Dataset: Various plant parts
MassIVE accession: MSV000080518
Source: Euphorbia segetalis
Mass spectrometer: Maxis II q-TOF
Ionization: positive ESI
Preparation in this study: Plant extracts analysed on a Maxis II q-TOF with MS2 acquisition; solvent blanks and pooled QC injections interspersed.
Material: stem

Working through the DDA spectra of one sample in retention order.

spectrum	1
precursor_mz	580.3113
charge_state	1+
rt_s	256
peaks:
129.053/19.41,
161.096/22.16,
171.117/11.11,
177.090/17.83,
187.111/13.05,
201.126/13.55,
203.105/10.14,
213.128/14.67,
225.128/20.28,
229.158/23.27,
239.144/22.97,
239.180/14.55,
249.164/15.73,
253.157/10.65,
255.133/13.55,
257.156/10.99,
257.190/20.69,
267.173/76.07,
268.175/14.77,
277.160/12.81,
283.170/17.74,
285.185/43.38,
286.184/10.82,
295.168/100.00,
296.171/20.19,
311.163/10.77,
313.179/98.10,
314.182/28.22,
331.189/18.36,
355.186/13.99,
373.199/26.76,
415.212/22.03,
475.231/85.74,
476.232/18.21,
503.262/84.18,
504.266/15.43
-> Ion C30H46NO10+, likely [M+NH4]+ of C30H42O10; structure open. Class: Prenol lipids. Estimated probability 0.97.
Fragment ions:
129.053 C6H9O3+
161.096 C11H13O+
171.117 C13H15+
177.090 C11H13O2+
187.111 C13H15O+
201.126 C14H17O+
203.105 C13H15O2+
213.128 C15H17O+
225.128 C16H17O+
229.158 C16H21O+
239.144 C17H19O+
239.180 C18H23+
249.164 C19H21+
253.157 C18H21O+
257.156 C17H21O2+
257.190 C18H25O+
267.173 C19H23O+
277.160 C20H21O+
283.170 C19H23O2+
285.185 C19H25O2+
295.168 C20H23O2+
311.163 C20H23O3+
313.179 C20H25O3+
331.189 C20H27O4+
355.186 C22H27O4+
373.199 C22H29O5+
415.212 C24H31O6+ (loss of C6H15NO4)
475.231 C26H35O8+ (loss of C4H11NO2)
503.262 C28H39O8+ (loss of C2H7NO2)

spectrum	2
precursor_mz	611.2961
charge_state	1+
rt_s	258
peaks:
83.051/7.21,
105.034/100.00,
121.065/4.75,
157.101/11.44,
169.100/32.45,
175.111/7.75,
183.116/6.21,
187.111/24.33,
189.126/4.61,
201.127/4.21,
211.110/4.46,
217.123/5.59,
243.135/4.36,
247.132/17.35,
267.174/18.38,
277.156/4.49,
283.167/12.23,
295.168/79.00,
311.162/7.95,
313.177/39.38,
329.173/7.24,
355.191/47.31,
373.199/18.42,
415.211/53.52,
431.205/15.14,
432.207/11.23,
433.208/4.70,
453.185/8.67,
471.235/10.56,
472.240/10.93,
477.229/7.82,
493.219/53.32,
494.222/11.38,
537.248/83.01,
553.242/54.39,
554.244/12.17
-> Ion formula C33H43N2O9+; adduct and structure open. This ion alone may not settle the call. Estimated probability 0.96.
Fragment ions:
105.034 C7H5O+
121.065 C8H9O+
157.101 C12H13+
169.100 C13H13+
175.111 C12H15O+
183.116 C14H15+
187.111 C13H15O+
189.126 C13H17O+
201.127 C14H17O+
211.110 C15H15O+
217.123 C14H17O2+
247.132 C15H19O3+
267.174 C19H23O+
355.191 C22H27O4+
477.229 C29H33O6+ (loss of C4H10N2O3)
537.248 C31H37O8+ (loss of C2H6N2O)
553.242 C31H37O9+ (loss of C2H6N2)

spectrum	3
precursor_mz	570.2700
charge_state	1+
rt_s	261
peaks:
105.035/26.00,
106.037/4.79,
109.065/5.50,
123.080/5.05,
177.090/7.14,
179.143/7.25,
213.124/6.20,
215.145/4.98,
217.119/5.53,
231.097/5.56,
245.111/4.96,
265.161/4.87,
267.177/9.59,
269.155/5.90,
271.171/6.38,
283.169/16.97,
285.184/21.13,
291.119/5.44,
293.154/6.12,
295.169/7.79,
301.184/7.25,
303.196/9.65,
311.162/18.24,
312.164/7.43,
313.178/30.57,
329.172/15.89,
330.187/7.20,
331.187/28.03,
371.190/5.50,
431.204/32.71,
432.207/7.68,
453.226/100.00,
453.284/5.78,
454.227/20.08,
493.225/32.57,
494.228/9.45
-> Ion formula C29H41NNaO9+; adduct and structure open. This ion alone may not settle the call. Estimated probability 0.95.
Fragment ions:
105.035 C7H5O+
109.065 C7H9O+
123.080 C8H11O+
179.143 C12H19O+
213.124 C13H18NaO+
215.145 C15H19O+
217.119 C12H18NaO2+
231.097 C12H16NaO3+
265.161 C12H25O6+
269.155 C18H21O2+
271.171 C18H23O2+
454.227 C26H32NO6+ (loss of C3H9NaO3)
493.225 C29H33O7+ (loss of H8NNaO2)

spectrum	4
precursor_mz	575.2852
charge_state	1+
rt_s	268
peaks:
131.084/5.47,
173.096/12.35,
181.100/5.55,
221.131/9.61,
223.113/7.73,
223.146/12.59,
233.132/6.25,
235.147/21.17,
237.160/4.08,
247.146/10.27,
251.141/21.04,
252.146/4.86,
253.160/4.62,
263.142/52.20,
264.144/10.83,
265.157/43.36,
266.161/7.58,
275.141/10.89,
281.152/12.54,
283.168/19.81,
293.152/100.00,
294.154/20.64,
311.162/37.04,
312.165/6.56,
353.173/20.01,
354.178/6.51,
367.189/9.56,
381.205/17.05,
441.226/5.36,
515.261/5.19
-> Ion formula C31H43O10+; adduct and structure open. This ion alone may not settle the call. Estimated probability 0.96.
Fragment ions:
131.084 C10H11+
173.096 C12H13O+
181.100 C14H13+
221.131 C17H17+
223.113 C16H15O+
223.146 C17H19+
233.132 C18H17+
235.147 C18H19+
247.146 C19H19+
251.141 C18H19O+
253.160 C18H21O+
263.142 C19H19O+
265.157 C19H21O+
275.141 C20H19O+
281.152 C19H21O2+
283.168 C19H23O2+
293.152 C20H21O2+
311.162 C20H23O3+
353.173 C22H25O4+
367.189 C23H27O4+
381.205 C24H29O4+ (loss of C7H14O6)
441.226 C26H33O6+ (loss of C5H10O4)
515.261 C29H39O8+ (loss of C2H4O2)

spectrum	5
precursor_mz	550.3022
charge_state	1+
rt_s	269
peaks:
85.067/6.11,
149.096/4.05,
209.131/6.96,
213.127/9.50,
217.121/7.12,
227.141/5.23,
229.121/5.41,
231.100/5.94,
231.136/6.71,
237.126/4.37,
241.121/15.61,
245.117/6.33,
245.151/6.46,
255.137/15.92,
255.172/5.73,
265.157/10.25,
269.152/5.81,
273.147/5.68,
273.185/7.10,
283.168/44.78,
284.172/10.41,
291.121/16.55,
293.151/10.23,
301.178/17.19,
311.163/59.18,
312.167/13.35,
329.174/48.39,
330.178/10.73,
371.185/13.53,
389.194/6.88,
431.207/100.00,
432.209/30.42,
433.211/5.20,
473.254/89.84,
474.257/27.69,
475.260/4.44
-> Ion C29H44NO9+, likely [M+NH4]+ of C29H40O9; structure open. Class: Prenol lipids. Estimated probability 1.00.
Fragment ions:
149.096 C10H13O+
209.131 C16H17+
213.127 C15H17O+
217.121 C14H17O2+
227.141 C16H19O+
229.121 C15H17O2+
231.100 C14H15O3+
231.136 C15H19O2+
237.126 C17H17O+
241.121 C16H17O2+
245.117 C15H17O3+
245.151 C16H21O2+
255.137 C17H19O2+
255.172 C18H23O+
265.157 C19H21O+
269.152 C18H21O2+
273.147 C17H21O3+
273.185 C18H25O2+
283.168 C19H23O2+
291.121 C16H19O5+
293.151 C20H21O2+
301.178 C19H25O3+
311.163 C20H23O3+
329.174 C20H25O4+
371.185 C22H27O5+ (loss of C7H17NO4)
389.194 C22H29O6+ (loss of C7H15NO3)
431.207 C24H31O7+ (loss of C5H13NO2)
473.254 C27H37O7+ (loss of C2H7NO2)
